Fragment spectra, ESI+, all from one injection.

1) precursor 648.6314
250.254,12 = C17H32N+
262.254,100 = C18H32N+
264.269,8 = C18H34N+
280.264,13 = C18H34NO+
Interpretation: Composition C42H82NO3+; not identified further. Estimated probability 1.00. Observed at 15.7 min. Energy setting: 27.5.

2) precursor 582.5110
57.071,5 = C4H9+
67.055,6 = C5H7+
69.071,11 = C5H9+
81.071,15 = C6H9+
83.086,12 = C6H11+
95.086,11 = C7H11+
97.102,10 = C7H13+
109.102,7 = C8H13+
121.102,12
123.117,6
135.117,10
149.133,4
219.211,6 = C16H27+
237.222,9 = C16H29O+
283.228,4 = C17H31O3+
311.259,100 = C19H35O3+
547.474,25 = C35H63O4+
Interpretation: Lipid: DG 16:1_16:1 (C35H64O5, [M+NH4]+). Double-bond positions are not determined. Observed at 10.5 min. Energy setting: 27.5.

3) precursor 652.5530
57.071,46 = C4H9+
65.934,42
67.055,52 = C5H7+
69.071,37 = C5H9+
71.086,40 = C5H11+
81.071,51 = C6H9+
83.086,34 = C6H11+
95.086,70 = C7H11+
109.102,36 = C8H13+
121.102,26
135.117,100
355.285,35 = C21H39O4+
381.301,50 = C23H41O4+
409.333,48 = C25H45O4+
435.348,47 = C27H47O4+
437.364,25 = C27H49O4+
463.379,52 = C29H51O4+
465.395,78 = C29H53O4+
Interpretation: Lipid: TG 36:2 (C39H70O6, [M+NH4]+). Only the total of carbons and double bonds is known. Observed at 12.4 min. Energy setting: 27.5.

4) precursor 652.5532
57.071,34 = C4H9+
67.055,30 = C5H7+
71.050,46 = C4H7O+
71.086,30 = C5H11+
81.071,63 = C6H9+
83.086,29 = C6H11+
89.060,27
95.086,68 = C7H11+
96.964,30
109.102,43 = C8H13+
123.117,26
135.117,30
227.201,40 = C14H27O2+
355.285,94 = C21H39O4+
381.301,30 = C23H41O4+
407.317,100 = C25H43O4+
452.410,60
547.474,55 = C35H63O4+
Interpretation: Level 3: TG 36:2 | C39H70O6 | [M+NH4]+. Sum composition; the individual chains are not resolved. Observed at 12.8 min. Energy setting: 27.5.

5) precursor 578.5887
57.071,4 = C4H9+
69.071,6 = C5H9+
81.071,5 = C6H9+
83.086,7 = C6H11+
95.086,7 = C7H11+
97.102,6 = C7H13+
266.285,100 = C18H36N+
284.295,11 = C18H38NO+
312.327,27 = C20H42NO+
560.578,22 = C38H74NO+
Interpretation: Composition C38H76NO2+; not identified further. Estimated probability 1.00. Observed at 13.9 min. Energy setting: 27.5.

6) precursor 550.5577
65.914,7
69.071,7 = C5H9+
71.086,6 = C5H11+
81.071,6 = C6H9+
83.086,6 = C6H11+
95.086,6 = C7H11+
96.964,5
97.102,5 = C7H13+
266.285,100 = C18H36N+
284.295,37 = C18H38NO+
532.547,24 = C36H70NO+
Interpretation: Composition C36H72NO2+; not identified further. Estimated probability 0.98. Observed at 12.5 min. Energy setting: 27.5.

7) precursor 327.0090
57.071,39 = C4H9+
67.055,5 = C5H7+
89.060,6
95.086,4 = C7H11+
98.985,100
109.102,12 = C8H13+
127.112,17 = C8H15O+
145.123,6
153.070,10
159.042,30
174.993,17
229.102,4
233.037,15
251.047,7
Interpretation: Composition C9H19Cl3O4P+; not identified further. Estimated probability 0.95. Observed at 7.6 min. Energy setting: 27.5.
Possible structures for C9H18Cl3O4P [M+H]+ (probability): Tris(1-chloro-2-propyl)phosphate, CC(CCl)OP(=O)(OC(C)CCl)OC(C)CCl, p=0.15 | Tris(2-chloropropyl) phosphate, CC(Cl)COP(=O)(OCC(C)Cl)OCC(C)Cl, p=0.09 | something else, p=0.76

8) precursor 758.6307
57.071,38 = C4H9+
67.055,68 = C5H7+
69.071,35 = C5H9+
81.071,78 = C6H9+
83.086,41 = C6H11+
91.058,48
93.071,47 = C7H9+
95.086,80 = C7H11+
97.102,34 = C7H13+
107.086,34 = C8H11+
109.102,60 = C8H13+
121.102,68
135.117,81
167.056,38 = C5H11O6+
299.062,88
359.029,48
461.363,35 = C29H49O4+
463.379,100 = C29H51O4+
Interpretation: Formula only (level 4): ion C47H84NO6+; adduct uncertain. Observed at 14.3 min. Energy setting: 27.5.

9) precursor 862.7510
67.055,31 = C5H7+
69.071,34 = C5H9+
81.071,69 = C6H9+
83.086,44 = C6H11+
95.086,77 = C7H11+
96.964,18
97.102,29 = C7H13+
109.102,48 = C8H13+
111.117,19 = C8H15+
121.102,36
123.117,25
135.117,34
149.133,23
263.238,19 = C18H31O+
311.258,19
545.458,18 = C35H61O4+
547.474,84 = C35H63O4+
573.489,100 = C37H65O4+
Interpretation: Composition C53H100NO7+; not identified further. Estimated probability 0.93. Observed at 14.9 min. Energy setting: 27.5.

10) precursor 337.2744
55.055,16 = C4H7+
57.034,22 = C3H5O+
57.071,15 = C4H9+
67.055,60 = C5H7+
69.071,62 = C5H9+
80.949,21
81.071,100 = C6H9+
83.086,41 = C6H11+
93.071,21 = C7H9+
95.086,81 = C7H11+
97.102,31 = C7H13+
107.086,21 = C8H11+
109.102,54 = C8H13+
121.102,28
123.117,31
133.102,18 = C10H13+
175.112,18 = C12H15O+
337.274,72 = precursor
Interpretation: Composition C21H37O3+; not identified further. Estimated probability 1.00. Observed at 12.3 min. Energy setting: 27.5.

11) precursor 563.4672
57.071,7 = C4H9+
69.071,5 = C5H9+
71.086,4 = C5H11+
85.102,4 = C6H13+
95.086,5 = C7H11+
96.963,5
153.055,5 = C8H9O3+
181.050,9 = C9H9O4+
191.107,4 = C12H15O2+
209.118,100 = C12H17O3+
216.923,7
237.113,90 = C13H17O4+
265.180,9 = C16H25O3+
293.175,6
Interpretation: Composition C35H63O5+; not identified further. Estimated probability 0.98. Observed at 10.7 min. Energy setting: 27.5.

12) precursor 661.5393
57.071,8 = C4H9+
71.086,13 = C5H11+
81.071,5 = C6H9+
83.086,5 = C6H11+
85.102,6 = C6H13+
95.086,10 = C7H11+
96.964,12
99.081,11 = C6H11O+
109.102,9 = C8H13+
123.117,5
211.206,5 = C14H27O+
383.317,28
405.298,15
411.348,17
433.330,11 = C25H46NaO4+
523.474,21
545.455,13 = C33H62NaO4+
661.539,100 = precursor
Interpretation: Tentative composition C39H74NaO6+. Observed at 15.3 min. Energy setting: 27.5.

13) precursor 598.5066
57.071,95 = C4H9+
67.055,37 = C5H7+
71.086,46 = C5H11+
81.071,45 = C6H9+
83.086,30 = C6H11+
95.086,69 = C7H11+
96.963,69
107.086,33 = C8H11+
109.102,52 = C8H13+
127.112,61 = C8H15O+
135.117,100
145.122,34 = C8H17O2+
164.921,36
327.254,100 = C19H35O4+
381.301,92 = C23H41O4+
409.332,82 = C25H45O4+
411.348,66
437.364,76 = C27H49O4+
Interpretation: triacylglycerol; TG 32:1; C35H64O6; [M+NH4]+. Only the total of carbons and double bonds is known. Observed at 11.0 min. Energy setting: 27.5.

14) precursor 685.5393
57.071,8 = C4H9+
67.055,7 = C5H7+
81.071,9 = C6H9+
83.086,7 = C6H11+
95.086,11 = C7H11+
109.102,6 = C8H13+
121.102,6
135.117,22
381.301,11 = C21H42NaO4+
403.283,7 = C23H40NaO4+
409.332,6
463.380,10
485.361,9
491.410,10
493.427,13
513.393,9 = C31H54NaO4+
515.409,10 = C31H56NaO4+
685.539,100 = precursor
Interpretation: Ion C41H74NaO6+, likely [M+Na]+ of C41H74O6; structure open. Likely class: Glycerolipids. Estimated probability 0.92. Observed at 13.8 min. Energy setting: 27.5.

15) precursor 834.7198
67.055,28 = C5H7+
69.071,23 = C5H9+
71.086,38 = C5H11+
81.071,51 = C6H9+
83.086,32 = C6H11+
95.086,61 = C7H11+
97.102,28 = C7H13+
99.081,34 = C6H11O+
109.102,38 = C8H13+
121.102,26
135.117,21
147.117,25 = C11H15+
279.233,36 = C18H31O2+
521.458,100 = C33H61O4+
535.437,29 = C33H59O5+
563.469,29 = C35H63O5+
589.484,23 = C37H65O5+
617.515,26
Interpretation: Composition C51H96NO7+; not identified further. Likely class: Glycerolipids. Estimated probability 0.90. Observed at 15.0 min. Energy setting: 27.5.

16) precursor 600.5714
57.071,3 = C4H9+
71.086,4 = C5H11+
81.071,3 = C6H9+
83.086,2 = C6H11+
85.102,2 = C6H13+
89.060,8
95.086,4 = C7H11+
96.965,3
97.102,2 = C7H13+
109.102,3 = C8H13+
133.086,6
158.964,2
226.952,2
243.943,2
313.274,7
327.291,2
565.484,2
600.570,100 = precursor
Interpretation: Composition C38H75NNaO2+; not identified further. Another ion of the same compound would help confirm this. Estimated probability 0.96. Observed at 13.9 min. Energy setting: 27.5.

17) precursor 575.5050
57.071,57 = C4H9+
67.055,47 = C5H7+
69.071,29 = C5H9+
71.086,59 = C5H11+
81.071,85 = C6H9+
83.086,39 = C6H11+
85.102,33 = C6H13+
93.071,12 = C7H9+
95.086,100 = C7H11+
97.102,23 = C7H13+
107.086,12 = C8H11+
109.102,60 = C8H13+
121.102,18
123.117,30
135.117,12
137.133,14 = C10H17+
263.238,17 = C18H31O+
575.505,33 = precursor
Interpretation: Ion C37H67O4+, likely [M+H-H2O]+ of C37H68O5; structure open. Likely class: Glycerolipids. Estimated probability 0.95. Observed at 12.3 min. Energy setting: 27.5.

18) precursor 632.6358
69.071,6 = C5H9+
83.086,6 = C6H11+
97.102,6 = C7H13+
266.285,100 = C18H36N+
284.296,10 = C18H38NO+
614.625,21 = C42H80NO+
Interpretation: Composition C42H82NO2+; not identified further. Estimated probability 1.00. Observed at 14.9 min. Energy setting: 27.5.

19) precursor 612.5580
57.071,33 = C4H9+
69.071,23 = C5H9+
71.086,25 = C5H11+
81.071,30 = C6H9+
83.086,19 = C6H11+
85.102,25 = C6H13+
91.058,50
95.086,38 = C7H11+
109.102,27 = C8H13+
133.105,16
135.117,19
164.921,16
239.096,23
313.274,88
339.290,100 = C21H39O3+
355.070,30
357.068,33
577.521,66 = C37H69O4+
Interpretation: Composition C37H74NO5+; not identified further. Likely class: Glycerolipids. Estimated probability 1.00. Observed at 11.2 min. Energy setting: 27.5.

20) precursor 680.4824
57.071,51 = C4H9+
67.055,56 = C5H7+
71.086,48 = C5H11+
81.071,69 = C6H9+
83.086,52 = C6H11+
95.086,91 = C7H11+
97.102,33 = C7H13+
109.102,57 = C8H13+
121.102,36
135.117,100
381.301,71
383.317,43
409.332,55
437.364,33
463.379,98
465.395,41
491.411,61
493.426,77
Interpretation: Composition C42H67NO4P+; not identified further. Another ion of the same compound would help confirm this. Estimated probability 0.97. Observed at 13.7 min. Energy setting: 27.5.

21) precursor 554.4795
57.071,24 = C4H9+
69.071,18 = C5H9+
81.071,26 = C6H9+
83.086,18 = C6H11+
89.060,36
95.086,33 = C7H11+
96.964,34
109.102,26 = C8H13+
121.102,14
123.117,14
133.086,21
135.117,28
257.211,100
283.227,15 = C17H31O3+
311.258,24
337.275,74 = C21H37O3+
343.132,14
519.443,32 = C33H59O4+
Interpretation: [M+NH4]+ of DG 12:0_18:2, C33H60O5 (rule-based lipid annotation). Observed at 9.5 min. Energy setting: 27.5.

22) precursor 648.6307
65.936,8
252.269,13 = C17H34N+
264.269,100 = C18H34N+
282.280,16 = C18H36NO+
Interpretation: [M+H]+ of Cer 18:1;O2/24:1, C42H81NO3 (rule-based lipid annotation). Double-bond positions are not determined. Observed at 15.2 min. Energy setting: 27.5.

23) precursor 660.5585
57.071,12 = C4H9+
67.055,13 = C5H7+
69.071,13 = C5H9+
81.071,23 = C6H9+
83.086,14 = C6H11+
89.060,11
95.086,17 = C7H11+
97.102,14 = C7H13+
109.102,12 = C8H13+
119.086,10 = C9H11+
121.102,15
133.086,10
133.102,12 = C10H13+
135.117,11
203.180,20 = C15H23+
269.228,14 = C20H29+
287.237,9
339.290,100 = C21H39O3+
Interpretation: Ion C41H74NO5+, likely [M+NH4]+ of C41H70O5; structure open. Likely class: Glycerolipids. Estimated probability 0.96. Observed at 11.9 min. Energy setting: 27.5.

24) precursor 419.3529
57.071,6 = C4H9+
71.086,6 = C5H11+
85.102,4 = C6H13+
107.050,100 = C7H7O+
149.060,10 = C9H9O2+
Interpretation: Composition C27H47O3+; not identified further. Likely class: Fatty Acyls. Estimated probability 1.00. Observed at 12.9 min. Energy setting: 27.5.

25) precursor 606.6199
69.071,5 = C5H9+
83.086,4 = C6H11+
97.102,5 = C7H13+
266.285,100 = C18H36N+
284.295,11 = C18H38NO+
340.358,26 = C22H46NO+
588.609,23 = C40H78NO+
Interpretation: Composition C40H80NO2+; not identified further. Likely class: Sphingolipids. Estimated probability 1.00. Observed at 15.4 min. Energy setting: 27.5.

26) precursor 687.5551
57.071,10 = C4H9+
71.086,7 = C5H11+
81.071,8 = C6H9+
95.086,13 = C7H11+
109.102,9 = C8H13+
127.112,6 = C8H15O+
383.316,12
405.298,7 = C23H42NaO4+
437.364,9
439.379,7
459.346,7 = C27H48NaO4+
465.395,18
487.377,15 = C29H52NaO4+
493.426,13
515.409,10 = C31H56NaO4+
521.458,11
543.440,9 = C33H60NaO4+
687.555,100 = precursor
Interpretation: Ion C41H76NaO6+, likely [M+Na]+ of C41H76O6; structure open. Likely class: Glycerolipids. Estimated probability 0.98. Observed at 14.9 min. Energy setting: 27.5.

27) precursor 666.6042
57.071,46 = C4H9+
71.086,30 = C5H11+
81.071,56 = C6H9+
83.086,39 = C6H11+
95.086,49 = C7H11+
96.964,48
102.128,81
109.102,47 = C8H13+
121.102,46
123.117,27
133.086,20
135.117,27
311.295,100 = C20H39O2+
367.285,41 = C22H39O4+
367.321,21
465.395,34 = C29H53O4+
497.274,43
498.278,29
Interpretation: Composition C41H80NO5+; not identified further. Likely class: Glycerolipids. Estimated probability 0.97. Observed at 13.4 min. Energy setting: 27.5.

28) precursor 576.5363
57.071,45 = C4H9+
67.055,21 = C5H7+
69.071,21 = C5H9+
71.086,37 = C5H11+
81.071,67 = C6H9+
83.086,30 = C6H11+
85.102,37 = C6H13+
89.061,21
95.086,48 = C7H11+
96.965,64
97.102,21 = C7H13+
109.102,23 = C8H13+
121.102,31
123.117,17
133.087,32
264.269,100
312.327,35 = C20H42NO+
372.167,40
Interpretation: Lipid: Cer 18:1;O2/19:2 (C37H69NO3, [M+H]+). Observed at 13.1 min. Energy setting: 27.5.

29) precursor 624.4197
57.071,7 = C4H9+
71.086,10 = C5H11+
87.045,8
89.060,11
90.977,5
95.086,4 = C7H11+
96.965,6
133.086,7
158.965,7
159.083,9
216.923,16
226.952,17
327.078,5
397.158,11 = C23H26O4P+
467.236,43 = C28H36O4P+
527.294,6
537.314,100 = C33H46O4P+
597.372,10
Interpretation: Composition C38H59NO4P+; not identified further. Another ion of the same compound would help confirm this. Estimated probability 0.94. Observed at 9.6 min. Energy setting: 27.5.

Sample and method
Sample origin: Homo sapiens
MS platform: Thermo Q Exactive Orbitrap
Sample: material: adipose tissue; extract: hexane phase (neutral lipids); clinical group: healthy; chromatography: Reversed phase; Thermo Accucore C18 (150 x 2.1mm,2.6um); extraction phase: HEX; sample source: Gluteal WAT
Project: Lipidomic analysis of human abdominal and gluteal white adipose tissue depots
